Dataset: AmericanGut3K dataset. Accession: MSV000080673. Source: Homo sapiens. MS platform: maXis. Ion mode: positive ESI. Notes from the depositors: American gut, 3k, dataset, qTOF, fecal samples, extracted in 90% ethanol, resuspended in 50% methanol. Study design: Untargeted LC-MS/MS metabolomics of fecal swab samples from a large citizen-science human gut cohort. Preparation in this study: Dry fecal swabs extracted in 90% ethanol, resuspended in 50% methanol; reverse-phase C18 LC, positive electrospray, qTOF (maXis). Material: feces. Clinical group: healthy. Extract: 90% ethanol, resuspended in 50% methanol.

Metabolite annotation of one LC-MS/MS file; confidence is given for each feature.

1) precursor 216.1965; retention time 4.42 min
strong (>30%): 216.1967 [C12H26NO2+ precursor] 174.1855 [C10H24NO+ (loss of C2H2O)]
medium (5-30%): 198.1855 [C12H24NO+ (loss of H2O)] 175.1931 156.1747 [C10H22N+ (loss of C2H4O2)]
weak (<5%): 142.1272 104.0704 [C4H10NO2+] 88.0518
Call: Ion C12H26NO2+, likely [M+H]+ of C12H25NO2; structure open. Likely class: Carboxylic acids and derivatives.
Ranked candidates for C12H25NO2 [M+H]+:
- 20% CCCCCCCCN(CCO)C(C)=O (in silico)
- 80% other

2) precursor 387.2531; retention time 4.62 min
strong (>30%): 387.2529 [C24H35O4+ precursor] 369.2440 [C24H33O3+ (loss of H2O)] 147.0809 [C10H11O+] 121.0648 [C8H9O+]
medium (5-30%): 351.2313 [C24H31O2+ (loss of 2 H2O)] 217.1609 179.1073 [C11H15O2+] 175.1109 [C12H15O+] 173.0979 167.1072 [C10H15O2+]
Call: Ion C24H35O4+, likely [M+H]+ of C24H34O4; structure open. Likely class: Steroids and steroid derivatives.
Ranked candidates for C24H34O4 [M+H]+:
- 8% CC(C(O)CC(=O)O)C1CCC2C3CCC4=CC(=O)C=CC4(C)C3CCC12C (in silico)
- 4% CC(=O)C1(C(C)C(O)O)CCC2C3CCC4=CC(=O)C=CC4(C)C3CCC21C
- 4% CCC(O)(O)C1(C(C)=O)CCC2C3CCC4=CC(=O)C=CC4(C)C3CCC21C
- 3% CC12C=CC(=O)C=C1CCC1C2CCC2(C)C(C(CO)CCC(=O)O)CCC12
- 81% other

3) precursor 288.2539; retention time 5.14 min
strong (>30%): 288.2538 [C16H34NO3+ precursor] 106.0856 [C4H12NO2+] 88.0754 [C4H10NO+]
medium (5-30%): 270.2426 [C16H32NO2+ (loss of H2O)] 228.2018 227.2013 [C14H27O2+ (loss of C2H7NO)]
Call: [M+H]+ of C16H33NO3: Lauryl diethanolamide, CCCCCCCCCCCC(=O)N(CCO)CCO, or an isomer much like it. Likely class: Fatty Acyls.
Ranked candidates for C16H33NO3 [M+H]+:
- 16% Lauryl diethanolamide, CCCCCCCCCCCC(=O)N(CCO)CCO
- 84% other

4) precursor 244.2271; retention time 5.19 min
strong (>30%): 244.2271 [C14H30NO2+ precursor] 202.2165 [C12H28NO+ (loss of C2H2O)]
medium (5-30%): 221.9437 209.1030 184.1990 167.1476 157.0629 124.0793
weak (<5%): 234.1201 100.1202
Call: Ion C14H30NO2+, likely [M+H]+ of C14H29NO2; structure open.
Ranked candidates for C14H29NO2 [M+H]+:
- 7% N-(12-hydroxydodecyl)acetamide, CC(=O)NCCCCCCCCCCCCO
- 4% N-dodecyl-N-hydroxyacetamide, CCCCCCCCCCCCN(O)C(C)=O
- 89% other

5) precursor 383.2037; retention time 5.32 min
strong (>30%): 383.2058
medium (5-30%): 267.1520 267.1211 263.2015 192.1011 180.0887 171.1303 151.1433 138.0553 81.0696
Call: Unknown.

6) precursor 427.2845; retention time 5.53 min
strong (>30%): 427.2835 [C27H39O4+ precursor] 409.2719 [C27H37O3+ (loss of H2O)] 381.2799 [C26H37O2+ (loss of CH2O2)] 171.0806 [C12H11O+]
medium (5-30%): 410.2756 393.2905 249.1913 179.1802 [C13H23+] 159.0825 145.0942
Call: Ion formula C27H39O4+; adduct and structure open.

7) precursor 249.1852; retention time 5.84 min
strong (>30%): 249.1848 [C16H25O2+ precursor]
medium (5-30%): 193.1233 [C12H17O2+ (loss of C4H8)]
weak (<5%): 229.0511 220.0910 195.0162 194.1155 189.1643 [C14H21+ (loss of C2H4O2)] 189.0724 116.9869
Call: Ion formula C16H25O2+; adduct and structure open.
Ranked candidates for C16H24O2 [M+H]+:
- 11% 6-ethoxy-2,2,5,7,8-pentamethyl-3,4-dihydrochromene, CCOc1c(C)c(C)c2c(c1C)CCC(C)(C)O2
- 89% other

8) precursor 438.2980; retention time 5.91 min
strong (>30%): 438.2967 [C21H45NO6P+ precursor] 266.2852 [C18H36N+]
medium (5-30%): 379.2123 364.2634 [C18H39NO4P+ (loss of C3H6O2)] 319.1898 284.2944 [C18H38NO+] 267.2866 177.1651 159.1158 125.0599 [C7H9O2+]
Call: Ion formula C21H45NO6P+; adduct and structure open.
